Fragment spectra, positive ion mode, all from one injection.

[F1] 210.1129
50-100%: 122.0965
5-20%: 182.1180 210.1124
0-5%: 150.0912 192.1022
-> C11H16NO3+; most likely C11H15NO3 as [M+H]+. No structure assigned. Estimated probability 1.00. Eluted at 215 s.
Candidates for C11H15NO3 [M+H]+, with the chance of each: methyl 2-(3-formyl-2,5-dimethylpyrrol-1-yl)propanoate, COC(=O)C(C)n1c(C)cc(C=O)c1C (0.11); 2-(5-formyl-2,4-dimethyl-1H-pyrrol-3-yl)ethyl acetate, CC(=O)OCCc1c(C)[nH]c(C=O)c1C (0.03); something else (0.86)
Peak formulas, by exact mass: 122.0965: C8H12N+ loss of C3H4O3; 182.1180: C10H16NO2+ loss of CO; 210.1124: precursor

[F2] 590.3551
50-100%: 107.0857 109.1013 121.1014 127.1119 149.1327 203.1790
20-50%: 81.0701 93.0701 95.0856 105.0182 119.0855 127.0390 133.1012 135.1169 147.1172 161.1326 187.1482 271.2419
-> C29H52NO11+; most likely C29H48O11 as [M+NH4]+. No structure assigned. Estimated probability 0.81. Eluted at 238 s.
Peak formulas, by exact mass: 81.0701: C6H9+; 93.0701: C7H9+; 95.0856: C7H11+; 105.0182: C3H5O4+; 107.0857: C8H11+; 109.1013: C8H13+; 119.0855: C9H11+; 121.1014: C9H13+; 127.0390: C6H7O3+; 127.1119: C8H15O+; 133.1012: C10H13+; 135.1169: C10H15+; 147.1172: C11H15+; 149.1327: C11H17+; 161.1326: C12H17+; 187.1482: C14H19+; 203.1790: C15H23+; 271.2419: C20H31+

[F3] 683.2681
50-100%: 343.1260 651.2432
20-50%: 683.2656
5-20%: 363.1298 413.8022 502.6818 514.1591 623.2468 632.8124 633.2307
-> C35H40N4NaO9+; most likely C35H40N4O9 as [M+Na]+. No structure assigned. Likely class: Tetrapyrroles and derivatives. This ion alone may not settle the call. Estimated probability 0.91. Eluted at 221 s.
Peak formulas, by exact mass: 363.1298: C16H19N4O6+; 514.1591: C26H25N3NaO7+; 623.2468: C33H36N4NaO7+ loss of C2H4O2; 651.2432: C34H36N4NaO8+ loss of CH4O; 683.2656: precursor

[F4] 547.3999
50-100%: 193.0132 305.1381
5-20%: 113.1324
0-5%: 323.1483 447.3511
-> Ion formula C33H55O6+; adduct and structure open. Likely class: Benzene and substituted derivatives. Estimated probability 1.00. Eluted at 423 s.
Peak formulas, by exact mass: 113.1324: C8H17+; 193.0132: C9H5O5+; 305.1381: C17H21O5+

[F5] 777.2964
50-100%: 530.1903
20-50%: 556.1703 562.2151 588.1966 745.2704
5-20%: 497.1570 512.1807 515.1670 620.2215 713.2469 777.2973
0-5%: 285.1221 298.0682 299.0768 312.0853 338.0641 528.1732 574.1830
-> Not annotated. Eluted at 186 s.

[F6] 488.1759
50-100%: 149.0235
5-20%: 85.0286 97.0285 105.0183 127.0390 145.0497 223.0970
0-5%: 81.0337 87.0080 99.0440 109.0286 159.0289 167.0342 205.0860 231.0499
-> C21H30NO12+; most likely C21H26O12 as [M+NH4]+. No structure assigned. Likely class: Carboxylic acids and derivatives. Estimated probability 0.98. Eluted at 207 s.
Candidates for C21H26O12 [M+NH4]+, with the chance of each: CCCCOC(=O)c1ccccc1C(=O)OC1OC(COC(=O)CC(=O)O)C(O)C(O)C1O (in silico) (0.17); something else (0.83)
Peak formulas, by exact mass: 85.0286: C4H5O2+; 97.0285: C5H5O2+; 105.0183: C3H5O4+; 127.0390: C6H7O3+; 145.0497: C6H9O4+; 149.0235: C8H5O3+; 167.0342: C8H7O4+; 223.0970: C12H15O4+

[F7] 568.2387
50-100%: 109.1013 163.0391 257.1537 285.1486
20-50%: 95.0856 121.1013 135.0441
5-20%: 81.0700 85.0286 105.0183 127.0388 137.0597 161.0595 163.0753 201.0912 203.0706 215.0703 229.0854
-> C27H38NO12+; most likely C27H34O12 as [M+NH4]+. No structure assigned. Estimated probability 0.99. Eluted at 219 s.
Peak formulas, by exact mass: 81.0700: C6H9+; 85.0286: C4H5O2+; 95.0856: C7H11+; 105.0183: C3H5O4+; 109.1013: C8H13+; 121.1013: C9H13+; 127.0388: C6H7O3+; 135.0441: C8H7O2+; 137.0597: C8H9O2+; 161.0595: C10H9O2+; 163.0391: C9H7O3+; 163.0753: C10H11O2+; 201.0912: C13H13O2+; 203.0706: C12H11O3+; 215.0703: C13H11O3+; 229.0854: C14H13O3+; 257.1537: C17H21O2+; 285.1486: C18H21O3+

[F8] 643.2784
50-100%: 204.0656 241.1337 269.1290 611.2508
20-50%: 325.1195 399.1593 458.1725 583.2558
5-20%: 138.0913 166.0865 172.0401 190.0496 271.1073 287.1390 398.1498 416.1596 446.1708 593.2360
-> C35H39N4O8+; most likely C35H38N4O8 as [M+H]+. No structure assigned. Likely class: Tetrapyrroles and derivatives. Estimated probability 0.92. Eluted at 244 s.
Candidates for C35H38N4O8 [M+H]+, with the chance of each: Ep-PxB-6, C=CC1=C(C)C(=Cc2[nH]c(C3c4[nH]c(Cc5[nH]c(C=O)c(C)c5CCO)c(C)c4C(=O)C3C(=O)OC)c(CCC(=O)O)c2C)NC1=O (0.30); C=CC1=C(C)C(Cc2[nH]c(C3c4[nH]c(Cc5[nH]c(C=O)c(C=O)c5CC)c(C)c4C(=O)C3C(=O)OC)c(CCC(=O)O)c2C)NC1=O (in silico) (0.03); something else (0.67)
Peak formulas, by exact mass: 138.0913: C8H12NO+; 166.0865: C9H12NO2+; 172.0401: C10H6NO2+; 190.0496: C10H8NO3+; 204.0656: C11H10NO3+; 241.1337: C15H17N2O+; 269.1290: C16H17N2O2+; 271.1073: C15H15N2O3+; 287.1390: C16H19N2O3+; 325.1195: C18H17N2O4+; 398.1498: C24H20N3O3+; 399.1593: C26H23O4+; 416.1596: C24H22N3O4+; 446.1708: C25H24N3O5+; 458.1725: C26H24N3O5+; 583.2558: C33H35N4O6+ loss of C2H4O2; 611.2508: C34H35N4O7+ loss of CH4O

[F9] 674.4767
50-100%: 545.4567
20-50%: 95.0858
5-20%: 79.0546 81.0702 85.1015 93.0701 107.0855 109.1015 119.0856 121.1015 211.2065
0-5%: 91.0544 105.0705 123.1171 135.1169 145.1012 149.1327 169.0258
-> Ion formula C36H69NO8P+; adduct and structure open. Likely class: Glycerophospholipids. Estimated probability 0.98. Eluted at 326 s.
Peak formulas, by exact mass: 79.0546: C6H7+; 81.0702: C6H9+; 85.1015: C6H13+; 93.0701: C7H9+; 95.0858: C7H11+; 107.0855: C8H11+; 109.1015: C8H13+; 119.0856: C9H11+; 121.1015: C9H13+; 211.2065: C14H27O+; 545.4567: C35H61O4+

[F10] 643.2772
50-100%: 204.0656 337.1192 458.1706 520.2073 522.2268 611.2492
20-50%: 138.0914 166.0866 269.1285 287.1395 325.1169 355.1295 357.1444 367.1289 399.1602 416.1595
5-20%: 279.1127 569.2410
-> C35H39N4O8+; most likely C35H38N4O8 as [M+H]+. No structure assigned. Likely class: Tetrapyrroles and derivatives. Estimated probability 0.96. Eluted at 219 s.
Candidates for C35H38N4O8 [M+H]+, with the chance of each: Ep-PxB-6, C=CC1=C(C)C(=Cc2[nH]c(C3c4[nH]c(Cc5[nH]c(C=O)c(C)c5CCO)c(C)c4C(=O)C3C(=O)OC)c(CCC(=O)O)c2C)NC1=O (0.20); something else (0.80)
Peak formulas, by exact mass: 138.0914: C8H12NO+; 166.0866: C9H12NO2+; 204.0656: C11H10NO3+; 269.1285: C16H17N2O2+; 279.1127: C17H15N2O2+; 287.1395: C16H19N2O3+; 325.1169: C15H19NO7+•; 337.1192: C19H17N2O4+; 355.1295: C19H19N2O5+; 357.1444: C19H21N2O5+; 367.1289: C20H19N2O5+; 399.1602: C26H23O4+; 416.1595: C24H22N3O4+; 458.1706: C26H24N3O5+; 520.2073: C28H30N3O7+; 569.2410: C32H33N4O6+ loss of C3H6O2; 611.2492: C34H35N4O7+ loss of CH4O

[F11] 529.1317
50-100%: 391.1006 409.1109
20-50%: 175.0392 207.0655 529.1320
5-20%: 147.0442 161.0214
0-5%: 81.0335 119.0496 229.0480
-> C24H26NaO12+; most likely C24H26O12 as [M+Na]+. No structure assigned. Likely class: Cinnamic acids and derivatives. Estimated probability 0.99. Eluted at 190 s.
Peak formulas, by exact mass: 119.0496: C8H7O+; 147.0442: C9H7O2+; 161.0214: C7H6NaO3+; 175.0392: C10H7O3+; 207.0655: C11H11O4+; 391.1006: C17H20NaO9+; 409.1109: C17H22NaO10+; 529.1320: precursor

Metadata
Source: Cucumis melo
Mass spectrometer: Q Exactive
Sample metadata: material: leaf 4; treatment: Pseudomonas 1606 and 3610 together
Project: bacterized plants
